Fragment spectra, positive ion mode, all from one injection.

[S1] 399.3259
strong (>30%): 399.3280 [C27H43O2+ (precursor)] 381.3163 [C27H41O+ loss of H2O] 335.1900 125.0963 [C8H13O+] 109.1013 [C8H13+] 95.0857 [C7H11+] 81.0701 [C6H9+]
medium (5-30%): 382.3206 363.3063 [C27H39+ loss of 2 H2O] 317.1769 283.2421 [C21H31+ loss of C6H12O2] 281.2264 [C21H29+ loss of C6H14O2] 253.1931 227.1798 [C17H23+ loss of C10H20O2] 225.1624 215.1796 [C16H23+ loss of C11H20O2] 213.1650 [C16H21+ loss of C11H22O2] 201.1639 [C15H21+ loss of C12H22O2] 197.1332 [C15H17+] 175.1483 [C13H19+] 173.1322 [C13H17+] 171.1166 [C13H15+] 159.1172 [C12H15+] 157.1014 [C12H13+] 149.1334 [C11H17+] 147.1171 [C11H15+] 145.1014 [C11H13+] 135.1172 [C10H15+] 133.1013 [C10H13+] 121.1014 [C9H13+] 119.0855 [C9H11+] 107.0856 [C8H11+] 105.0702 [C8H9+] 93.0699 [C7H9+] 85.0650 [C5H9O+] 55.0548 [C4H7+]
Interpretation: Composition C27H43O2+; not identified further. (p = 1.00). It comes off at 4.8 min.

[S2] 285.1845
strong (>30%): 285.1853 [C19H25O2+ (precursor)]
medium (5-30%): 267.1750 [C19H23O+ loss of H2O] 239.1797 [C18H23+ loss of CH2O2] 225.1277 [C16H17O+ loss of C3H8O] 199.1113 [C14H15O+ loss of C5H10O] 197.1323 [C15H17+ loss of C4H8O2] 175.1117 [C12H15O+ loss of C7H10O] 163.0757 [C10H11O2+ loss of C9H14] 159.0806 [C11H11O+ loss of C8H14O] 147.0810 [C10H11O+ loss of C9H14O] 135.1171 [C10H15+ loss of C9H10O2]
weak (<5%): 239.1445 [C17H19O+ loss of C2H6O] 227.1440 [C16H19O+ loss of C3H6O] 225.1649 [C17H21+ loss of C2H4O2] 203.1060 [C13H15O2+ loss of C6H10] 201.0917 [C13H13O2+ loss of C6H12] 197.0953 187.1121 [C13H15O+ loss of C6H10O] 185.0961 [C13H13O+ loss of C6H12O] 183.1169 [C14H15+ loss of C5H10O2] 157.1019 [C12H13+ loss of C7H12O2] 149.1329 [C11H17+ loss of C8H8O2] 147.1176 [C11H15+ loss of C8H10O2] 145.1022 [C11H13+ loss of C8H12O2] 135.0807 [C9H11O+ loss of C10H14O] 121.1015 [C9H13+ loss of C10H12O2] 119.0865 [C9H11+ loss of C10H14O2] 107.0856 [C8H11+ loss of C11H14O2] 95.0862 [C7H11+ loss of C12H14O2] 84.9377 83.8886 51.9325
Interpretation: Composition C19H25O2+; not identified further. (p = 1.00). It comes off at 4.9 min.

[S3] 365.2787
strong (>30%): 365.2792 [C19H38N2NaO3+ (precursor)] 307.2719 [C17H36N2NaO+ loss of C2H2O2] 262.2142 [C15H29NNaO+ loss of C4H9NO2] 126.0527 [C4H9NNaO2+]
medium (5-30%): 308.2755 240.2327 [C15H30NO+ loss of C4H8NNaO2] 69.0452 [C3H5N2+]
weak (<5%): 241.2355 223.1128 128.1119 91.9120 83.0860
Interpretation: [M+Na]+ of C19H38N2O3: Lauramidopropyl betaine, CCCCCCCCCCCC(=O)NCCC[N+](C)(C)CC(=O)[O-], or an isomer much like it. Class: Carboxylic acids and derivatives. (p = 0.92). It comes off at 4.9 min.
Chance of each structure for C19H38N2O3 [M+Na]+: Lauramidopropyl betaine, CCCCCCCCCCCC(=O)NCCC[N+](C)(C)CC(=O)[O-] (0.92) | other (0.08)

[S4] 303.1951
strong (>30%): 303.1968 [C19H27O3+ (precursor)] 285.1848 [C19H25O2+ loss of H2O] 187.1485 [C14H19+ loss of C5H8O3] 180.1016 167.0711 [C9H11O3+ loss of C10H16]
medium (5-30%): 257.1909 [C18H25O+ loss of CH2O2] 257.1547 [C17H21O2+ loss of C2H6O] 225.1637 [C17H21+ loss of C2H6O3] 215.1796 [C16H23+ loss of C3H4O3] 185.1328 [C14H17+ loss of C5H10O3] 183.1172 [C14H15+ loss of C5H12O3] 147.1177 [C11H15+ loss of C8H12O3] 146.1178 133.1012 [C10H13+ loss of C9H14O3] 118.0859 109.1013 [C8H13+ loss of C11H14O3] 100.0764 95.0854 [C7H11+]
Interpretation: Composition C19H27O3+; not identified further. (p = 0.99). It comes off at 4.9 min.

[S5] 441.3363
strong (>30%): 441.3390 [C29H45O3+ (precursor)] 159.1172 [C12H15+] 149.0962 [C10H13O+] 109.1015 [C8H13+] 107.0856 [C8H11+] 97.1010 [C7H13+] 95.0855 [C7H11+] 93.0703 [C7H9+] 81.0701 [C6H9+] 69.0702 [C5H9+]
medium (5-30%): 254.2495 251.1815 214.2286 189.1493 [C10H21O3+] 183.1168 [C14H15+] 161.1324 [C12H17+] 157.1022 [C12H13+] 135.1164 [C10H15+] 121.1009 [C9H13+] 105.0699 [C8H9+] 86.0109 79.9056 69.0454 68.9418
Interpretation: Composition C29H45O3+; not identified further. Class: Steroids and steroid derivatives. (p = 0.94). It comes off at 4.9 min.

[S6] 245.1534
strong (>30%): 245.1539 [C16H21O2+ (precursor)] 203.1433 [C14H19O+ loss of C2H2O] 201.1275 [C14H17O+ loss of C2H4O] 149.0963 [C10H13O+ loss of C6H8O]
medium (5-30%): 227.1432 [C16H19O+ loss of H2O] 202.1308 189.1278 [C13H17O+ loss of C3H4O] 175.1122 [C12H15O+ loss of C4H6O] 81.0699 [C6H9+ loss of C10H12O2]
weak (<5%): 227.1783 217.1604 212.1199 204.1477 199.1477 187.1131 165.0913 150.1000 95.0863
Interpretation: Composition C16H21O2+; not identified further. (p = 1.00). It comes off at 5.0 min.

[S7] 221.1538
strong (>30%): 221.1539 [C14H21O2+ (precursor)] 203.1433 [C14H19O+ loss of H2O] 161.1326 [C12H17+ loss of C2H4O2] 107.0856 [C8H11+ loss of C6H10O2]
medium (5-30%): 185.1328 [C14H17+ loss of 2 H2O] 175.1485 [C13H19+ loss of CH2O2] 165.0921 [C10H13O2+ loss of C4H8] 159.1168 [C12H15+ loss of C2H6O2] 156.9705 147.1174 [C11H15+ loss of C3H6O2] 143.0862 [C11H11+ loss of C3H10O2] 133.1016 [C10H13+ loss of C4H8O2] 121.1014 [C9H13+ loss of C5H8O2] 119.0855 [C9H11+ loss of C5H10O2] 105.0701 [C8H9+ loss of C6H12O2] 95.0857 [C7H11+ loss of C7H10O2] 93.0700 [C7H9+ loss of C7H12O2] 91.0547 [C7H7+ loss of C7H14O2] 81.0700 [C6H9+ loss of C8H12O2] 79.0548 [C6H7+ loss of C8H14O2] 69.0706 [C5H9+ loss of C9H12O2] 67.0550 [C5H7+ loss of C9H14O2]
weak (<5%): 205.1233 198.0193 175.1127 [C12H15O+ loss of C2H6O] 162.1368 157.1018 147.0811 145.1017 138.9598 137.0967 127.0761 121.0649 [C8H9O+ loss of C6H12O] 109.0651 [C7H9O+ loss of C7H12O] 85.0653 [C5H9O+ loss of C9H12O] 55.0550
Interpretation: Composition C14H21O2+; not identified further. (p = 1.00). It comes off at 5.0 min.

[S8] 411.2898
strong (>30%): 411.2892 [C27H39O3+ (precursor)] 393.2796 [C27H37O2+ loss of H2O]
medium (5-30%): 394.2820 271.1698 [C18H23O2+ loss of C9H16O] 183.1160 165.1278 [C11H17O+] 159.1172 [C12H15+] 147.1171 [C11H15+] 145.1017 [C11H13+] 135.1173 [C10H15+] 133.1015 [C10H13+] 121.1012 [C9H13+] 119.0855 [C9H11+] 113.0961 [C7H13O+] 109.1012 [C8H13+] 107.0856 [C8H11+] 105.0701 [C8H9+] 97.1017 [C7H13+] 95.0856 [C7H11+] 93.0698 [C7H9+] 81.0702 [C6H9+] 69.0703 [C5H9+]
weak (<5%): 391.7011 375.2676 [C27H35O+ loss of 2 H2O] 311.1995 225.1662 213.1653 211.1484 [C16H19+] 211.1099 185.1339 169.1016 [C13H13+] 161.1341 157.1019 [C12H13+] 124.0443 123.1173 [C9H15+] 121.0649 [C8H9O+]
Interpretation: Composition C27H39O3+; not identified further. Class: Steroids and steroid derivatives. (p = 0.99). It comes off at 5.0 min.

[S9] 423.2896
strong (>30%): 423.2927 [C28H39O3+ (precursor)] 405.2775 197.1326 [C15H17+]
medium (5-30%): 253.1953 [C19H25+ loss of C9H14O3] 183.1152 159.1177 [C12H15+] 147.1175 [C11H15+] 145.1008 [C11H13+] 143.0859 [C11H11+] 131.0866 [C10H11+] 121.1014 [C9H13+] 109.1014 [C8H13+] 95.0860 [C7H11+] 81.0703 [C6H9+] 69.0703 [C5H9+]
Interpretation: Composition C28H39O3+; not identified further. Class: Steroids and steroid derivatives. (p = 0.99). It comes off at 5.0 min.

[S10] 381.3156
strong (>30%): 381.3169 [C27H41O+ (precursor)] 109.1013 [C8H13+]
medium (5-30%): 363.3053 [C27H39+ loss of H2O] 363.2224 253.1965 [C19H25+ loss of C8H16O] 199.1498 182.8735 173.1318 [C13H17+] 171.1177 [C13H15+] 161.1327 [C12H17+] 159.1169 [C12H15+] 157.1017 [C12H13+] 149.1336 [C11H17+] 145.1013 [C11H13+] 135.1173 [C10H15+] 133.1011 [C10H13+] 121.1014 [C9H13+] 121.0650 [C8H9O+] 107.0855 [C8H11+] 105.0704 [C8H9+] 95.0858 [C7H11+] 93.0699 [C7H9+] 81.0704 [C6H9+] 69.0703 [C5H9+]
Interpretation: Composition C27H41O+; not identified further. Class: Steroids and steroid derivatives. (p = 1.00). It comes off at 5.0 min.

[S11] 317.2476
strong (>30%): 317.2475 [C21H33O2+ (precursor)]
medium (5-30%): 299.2364 [C21H31O+ loss of H2O] 281.2258 [C21H29+ loss of 2 H2O] 161.1327 [C12H17+ loss of C9H16O2] 159.1172 [C12H15+ loss of C9H18O2] 149.1328 [C11H17+ loss of C10H16O2] 147.1167 [C11H15+ loss of C10H18O2] 145.1012 [C11H13+ loss of C10H20O2] 135.1171 [C10H15+ loss of C11H18O2] 133.1013 [C10H13+ loss of C11H20O2] 121.1014 [C9H13+ loss of C12H20O2] 107.0854 [C8H11+] 95.0861 [C7H11+] 93.0700 [C7H9+] 81.0701 [C6H9+]
weak (<5%): 299.2043 271.2061 [C19H27O+ loss of C2H6O] 255.2107 [C19H27+ loss of C2H6O2] 253.1943 211.1473 199.1488 [C15H19+ loss of C6H14O2] 189.1275 [C13H17O+ loss of C8H16O] 187.1484 [C14H19+ loss of C7H14O2] 185.1331 [C14H17+ loss of C7H16O2] 175.1482 [C13H19+ loss of C8H14O2] 173.1323 [C13H17+ loss of C8H16O2] 163.1116 [C11H15O+ loss of C10H18O] 151.1119 [C10H15O+ loss of C11H18O] 149.0961 [C10H13O+ loss of C11H20O] 137.0962 [C9H13O+ loss of C12H20O] 131.0857 [C10H11+ loss of C11H22O2] 119.0860 [C9H11+ loss of C12H22O2] 109.1014 [C8H13+] 105.0701 [C8H9+] 91.0543 [C7H7+] 79.0545 [C6H7+]
Interpretation: Ion C21H33O2+, likely [M+H]+ of C21H32O2; structure open. (p = 0.93). It comes off at 5.1 min.
Chance of each structure for C21H32O2 [M+H]+: CC(=O)C1=CCC2C3CCC4CC(O)CCC4(C)C3CCC12C (0.30) | CC(=O)C1CC(=O)C2C3CCC4CCCCC4(C)C3CCC12C (0.04) | other (0.66)

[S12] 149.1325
strong (>30%): 149.1328 [C11H17+ (precursor)] 107.0857 [C8H11+ loss of C3H6] 93.0700 [C7H9+ loss of C4H8] 81.0702 [C6H9+ loss of C5H8]
medium (5-30%): 121.1014 [C9H13+ loss of C2H4] 79.0546 [C6H7+ loss of C5H10] 69.0703 [C5H9+ loss of C6H8] 67.0547 [C5H7+ loss of C6H10]
weak (<5%): 132.1023 131.0857 121.0288 120.0889 106.0733 105.0702 [C8H9+ loss of C3H8] 95.0858 [C7H11+ loss of C4H6] 94.0734 92.0576 91.0546 [C7H7+ loss of C4H10] 83.0858 55.0548 [C4H7+ loss of C7H10]
Interpretation: Composition C11H17+; not identified further. May be an in-source fragment. (p = 1.00). It comes off at 5.1 min.

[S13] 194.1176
strong (>30%): 194.1178 [C11H16NO2+ (precursor)] 135.1169 [C10H15+ loss of CHNO2] 135.0442 [C8H7O2+ loss of C3H9N]
medium (5-30%): 177.1277 133.1013 [C10H13+ loss of CH3NO2] 111.9686 107.0857 [C8H11+ loss of C3H5NO2] 95.0855 [C7H11+ loss of C4H5NO2] 93.0700 [C7H9+ loss of C4H7NO2] 81.0701 [C6H9+ loss of C5H7NO2] 71.9523 58.0657 [C3H8N+ loss of C8H8O2]
weak (<5%): 175.1122 159.1173 149.1324 147.1170 136.0473 135.0806 134.1047 130.9888 129.9790 121.1012 [C9H13+ loss of C2H3NO2] 119.0856 [C9H11+ loss of C2H5NO2] 112.9785 107.0492 105.0700 [C8H9+ loss of C3H7NO2] 101.0599 [C5H9O2+ loss of C6H7N] 67.0547 55.0548 [C4H7+ loss of C7H9NO2]
Interpretation: Composition C11H16NO2+; not identified further. (p = 1.00). It comes off at 5.1 min.
Chance of each structure for C11H16NO2 [M]+: (4-carboxyphenyl)methyl-trimethylazanium, C[N+](C)(C)Cc1ccc(C(=O)O)cc1 (0.30) | other (0.70)

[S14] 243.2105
strong (>30%): 243.2110 [C18H27+ (precursor)]
medium (5-30%): 201.1637 [C15H21+ loss of C3H6] 187.1482 [C14H19+ loss of C4H8] 173.1326 [C13H17+ loss of C5H10] 161.1328 [C12H17+ loss of C6H10] 159.1173 [C12H15+ loss of C6H12] 149.1327 [C11H17+ loss of C7H10] 147.1170 [C11H15+ loss of C7H12] 135.1169 [C10H15+ loss of C8H12] 133.1012 [C10H13+ loss of C8H14] 121.1013 [C9H13+ loss of C9H14] 119.0857 [C9H11+ loss of C9H16] 109.1013 [C8H13+ loss of C10H14] 107.0856 [C8H11+ loss of C10H16] 105.0700 [C8H9+ loss of C10H18] 95.0857 [C7H11+ loss of C11H16] 93.0700 [C7H9+ loss of C11H18] 81.0701 [C6H9+ loss of C12H18]
weak (<5%): 225.1640 215.1796 [C16H23+ loss of C2H4] 188.1516 183.1172 175.1486 [C13H19+ loss of C5H8] 169.1013 163.1484 [C12H19+ loss of C6H8] 145.1014 [C11H13+ loss of C7H14] 136.1205 131.0856 [C10H11+ loss of C8H16] 123.1171 [C9H15+ loss of C9H12] 117.0701 [C9H9+ loss of C9H18] 91.0545 [C7H7+ loss of C11H20] 83.0857 [C6H11+ loss of C12H16] 79.0544 [C6H7+ loss of C12H20] 69.0702 [C5H9+ loss of C13H18] 67.0547 [C5H7+ loss of C13H20] 55.0548 [C4H7+ loss of C14H20]
Interpretation: Composition C18H27+; not identified further. (p = 1.00). It comes off at 5.1 min.

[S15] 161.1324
strong (>30%): 161.1327 [C12H17+ (precursor)] 133.1013 [C10H13+ loss of C2H4] 119.0857 [C9H11+ loss of C3H6] 105.0700 [C8H9+ loss of C4H8]
medium (5-30%): 107.0856 [C8H11+ loss of C4H6] 95.0856 [C7H11+ loss of C5H6] 93.0700 [C7H9+ loss of C5H8] 91.0543 [C7H7+ loss of C5H10] 81.0701 [C6H9+ loss of C6H8] 79.0545 [C6H7+ loss of C6H10] 69.0703 [C5H9+ loss of C7H8] 67.0547 [C5H7+ loss of C7H10]
weak (<5%): 159.1170 134.1046 131.0858 120.0879 117.0700 106.0732 55.0548 [C4H7+ loss of C8H10]
Interpretation: Composition C12H17+; not identified further. (p = 0.99). It comes off at 5.1 min.

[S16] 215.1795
strong (>30%): 215.1799 [C16H23+ (precursor)]
medium (5-30%): 173.1327 [C13H17+ loss of C3H6] 159.1171 [C12H15+ loss of C4H8] 145.1014 [C11H13+ loss of C5H10] 133.1013 [C10H13+ loss of C6H10] 121.1014 [C9H13+ loss of C7H10] 119.0857 [C9H11+ loss of C7H12] 107.0857 [C8H11+ loss of C8H12] 105.0701 [C8H9+ loss of C8H14] 95.0857 [C7H11+ loss of C9H12] 93.0700 [C7H9+ loss of C9H14] 81.0702 [C6H9+ loss of C10H14]
weak (<5%): 197.1330 187.1484 [C14H19+ loss of C2H4] 175.1488 [C13H19+ loss of C3H4] 174.1362 171.1169 [C13H15+ loss of C3H8] 160.1205 155.0857 149.1322 [C11H17+ loss of C5H6] 147.1170 [C11H15+ loss of C5H8] 146.1045 135.1170 [C10H15+ loss of C6H8] 134.1047 131.0857 [C10H11+ loss of C6H12] 123.1169 [C9H15+ loss of C7H8] 117.0700 [C9H9+ loss of C7H14] 109.1014 [C8H13+ loss of C8H10] 97.1015 [C7H13+ loss of C9H10] 91.0544 [C7H7+ loss of C9H16] 83.0858 [C6H11+ loss of C10H12] 79.0545 [C6H7+ loss of C10H16] 69.0702 67.0547 [C5H7+ loss of C11H16] 55.0547 [C4H7+ loss of C12H16]
Interpretation: Composition C16H23+; not identified further. May be an in-source fragment. (p = 1.00). It comes off at 5.1 min.

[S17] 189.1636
strong (>30%): 189.1640 [C14H21+ (precursor)]
medium (5-30%): 161.1327 [C12H17+ loss of C2H4] 147.1170 [C11H15+ loss of C3H6] 133.1013 [C10H13+ loss of C4H8] 121.1013 [C9H13+ loss of C5H8] 119.0857 [C9H11+ loss of C5H10] 109.1013 [C8H13+ loss of C6H8] 107.0857 [C8H11+ loss of C6H10] 105.0700 [C8H9+ loss of C6H12] 95.0856 [C7H11+ loss of C7H10] 93.0700 [C7H9+ loss of C7H12] 81.0701 [C6H9+ loss of C8H12]
weak (<5%): 187.1488 171.1175 156.0938 148.1200 147.0807 145.1013 [C11H13+ loss of C3H8] 143.0860 134.1043 131.0859 120.0890 108.0892 97.1012 96.0889 91.0543 [C7H7+ loss of C7H14] 83.0858 79.0544 [C6H7+ loss of C8H14] 69.0703 [C5H9+ loss of C9H12] 67.0546 [C5H7+ loss of C9H14] 55.0549
Interpretation: Composition C14H21+; not identified further. (p = 1.00). It comes off at 5.1 min.

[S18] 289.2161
strong (>30%): 289.2162 [C19H29O2+ (precursor)]
medium (5-30%): 271.2058 [C19H27O+ loss of H2O] 253.1950 [C19H25+ loss of 2 H2O] 193.1225 [C12H17O2+ loss of C7H12] 189.1640 [C14H21+ loss of C5H8O2] 181.1226 [C11H17O2+ loss of C8H12] 179.1069 [C11H15O2+ loss of C8H14] 175.1483 [C13H19+ loss of C6H10O2] 161.1328 [C12H17+ loss of C7H12O2] 159.1172 [C12H15+ loss of C7H14O2] 149.1328 [C11H17+ loss of C8H12O2] 147.1169 [C11H15+ loss of C8H14O2] 135.1170 [C10H15+ loss of C9H14O2] 133.1013 [C10H13+ loss of C9H16O2] 123.1166 [C9H15+ loss of C10H14O2] 121.1013 [C9H13+ loss of C10H16O2] 119.0856 [C9H11+ loss of C10H18O2] 109.1013 [C8H13+ loss of C11H16O2] 107.0857 [C8H11+ loss of C11H18O2] 105.0700 [C8H9+ loss of C11H20O2] 101.0600 [C5H9O2+ loss of C14H20] 99.0441 [C5H7O2+ loss of C14H22] 95.0857 [C7H11+ loss of C12H18O2] 93.0700 [C7H9+ loss of C12H20O2] 81.0701 [C6H9+]
weak (<5%): 233.1540 [C15H21O2+ loss of C4H8] 229.1949 [C17H25+ loss of C2H4O2] 207.1385 [C13H19O2+ loss of C6H10] 197.1325 195.1379 [C12H19O2+ loss of C7H10] 175.1121 [C12H15O+ loss of C7H14O] 173.1326 [C13H17+ loss of C6H12O2] 163.1123 [C11H15O+ loss of C8H14O] 145.1013 [C11H13+ loss of C8H16O2] 127.0753 [C7H11O2+ loss of C12H18] 67.0546 [C5H7+]
Interpretation: Composition C19H29O2+; not identified further. (p = 1.00). It comes off at 5.1 min.

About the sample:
Organism or sample type: Rattus norvegicus
Acquired on: Q Exactive
Preparation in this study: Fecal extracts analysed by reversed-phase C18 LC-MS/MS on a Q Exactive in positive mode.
Setting: normal light-dark cycle
Treatment: prebiotic diet
Material: feces
Title: ONR Primary - Rat - fecal
Keywords: ONR, Stool, metabolomics, sleep, GNPS
